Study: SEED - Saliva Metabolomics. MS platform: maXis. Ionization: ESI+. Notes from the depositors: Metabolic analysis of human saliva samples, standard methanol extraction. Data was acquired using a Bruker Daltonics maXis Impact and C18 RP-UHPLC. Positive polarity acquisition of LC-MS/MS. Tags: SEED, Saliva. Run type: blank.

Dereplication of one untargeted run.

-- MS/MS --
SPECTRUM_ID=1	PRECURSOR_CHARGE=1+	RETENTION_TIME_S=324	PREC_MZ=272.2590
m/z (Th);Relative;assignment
254.249;100;C16H32NO+
272.259;32;C16H34NO2+ (precursor)
100.075;22;C5H10NO+
255.253;19;
86.059;10;C4H8NO+
256.261;7;
Assignment: Ion C16H34NO2+, likely [M+H]+ of C16H33NO2; structure open. Estimated probability 0.81.
Ranked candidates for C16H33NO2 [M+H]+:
CCCCCCCCCCCCN1CCOC(O)C1 (in silico) 0.11
not listed 0.89

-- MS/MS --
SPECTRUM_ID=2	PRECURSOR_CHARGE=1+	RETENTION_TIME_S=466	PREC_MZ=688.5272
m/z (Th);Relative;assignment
184.074;100;
339.293;27;
325.274;20;C20H37O3+
326.276;10;
185.074;9;
311.259;7;C19H35O3+
279.269;6;C19H35O+
550.565;6;
548.498;5;
340.293;5;
364.268;5;
123.116;4;C9H15+
Assignment: [M+H]+ of PC O-30:2, C38H74NO7P (rule-based lipid annotation).

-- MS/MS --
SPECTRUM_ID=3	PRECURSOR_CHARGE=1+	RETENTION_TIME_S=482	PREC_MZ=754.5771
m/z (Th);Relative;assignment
184.074;100;
613.553;27;C41H73O3+
614.558;15;
339.292;13;C21H39O3+
696.532;7;C40H75NO6P+
146.982;7;
615.562;7;
709.516;7;C41H74O7P+
752.555;6;
542.493;6;C36H64NO2+
572.532;5;
85.101;5;C6H13+
164.008;5;
120.966;4;
Assignment: Composition C43H81NO7P+; not identified further. Estimated probability 0.97.

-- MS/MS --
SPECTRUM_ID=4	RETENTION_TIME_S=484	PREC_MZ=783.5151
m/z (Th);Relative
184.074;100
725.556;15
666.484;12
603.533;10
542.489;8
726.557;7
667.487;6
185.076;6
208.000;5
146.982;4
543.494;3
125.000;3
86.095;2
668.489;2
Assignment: Unassigned.

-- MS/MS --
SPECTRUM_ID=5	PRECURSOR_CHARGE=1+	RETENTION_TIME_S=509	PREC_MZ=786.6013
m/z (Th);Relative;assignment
184.074;100;
605.550;45;C39H73O4+
603.534;29;C39H71O4+
606.553;16;
604.537;10;
185.076;5;
786.598;5;C44H85NO8P+ (precursor)
146.982;4;
352.285;3;
341.309;3;
783.575;3;
339.291;3;
207.998;3;
265.254;2;
Assignment: Composition C44H85NO8P+; not identified further. Estimated probability 0.98.

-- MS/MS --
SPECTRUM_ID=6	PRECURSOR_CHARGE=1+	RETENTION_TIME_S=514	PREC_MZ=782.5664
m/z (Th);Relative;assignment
184.074;100;
146.982;25;C2H5NaO4P+
782.567;21;C42H82NNaO8P+ (precursor)
599.505;14;
723.495;12;C39H73NaO8P+
577.519;9;
600.508;6;
724.495;6;C38H72NNaO8P+
578.524;4;
185.076;4;
603.536;4;
86.096;3;
601.513;3;
780.547;3;
Assignment: Composition C42H82NNaO8P+; not identified further. Class: Glycerophospholipids. Estimated probability 0.97.

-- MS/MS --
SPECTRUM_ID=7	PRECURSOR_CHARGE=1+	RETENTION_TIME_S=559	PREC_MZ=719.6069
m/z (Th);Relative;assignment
184.074;100;
339.291;13;
282.280;12;C18H36NO+
185.078;8;
577.517;4;
124.999;3;
340.292;3;
283.279;2;
311.256;2;
578.530;2;
310.308;2;
265.252;2;
Assignment: Fragments are those of a sphingomyelin. Mass fits SM 35:0;O2, C40H83N2O6P, as [M+H]+.

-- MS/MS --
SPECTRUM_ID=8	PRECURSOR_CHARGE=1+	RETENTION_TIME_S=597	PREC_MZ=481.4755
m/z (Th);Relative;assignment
226.217;100;C14H28NO+
282.280;90;C18H36NO+
283.285;40;
243.242;19;C14H31N2O+
227.221;17;
299.305;17;C18H39N2O+
225.238;15;
184.886;12;
244.248;10;
281.296;9;C18H37N2+
284.282;9;
310.314;9;C20H40NO+
198.186;7;C12H24NO+
80.948;6;
Assignment: Ion C30H61N2O2+, likely [M+H]+ of C30H60N2O2; structure open. Estimated probability 0.97.
Ranked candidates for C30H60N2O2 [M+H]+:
CCCCCCCCCCCCCCCC(=O)NCCNC(=O)CCCCCCCCCCC (in silico) 0.18
not listed 0.82
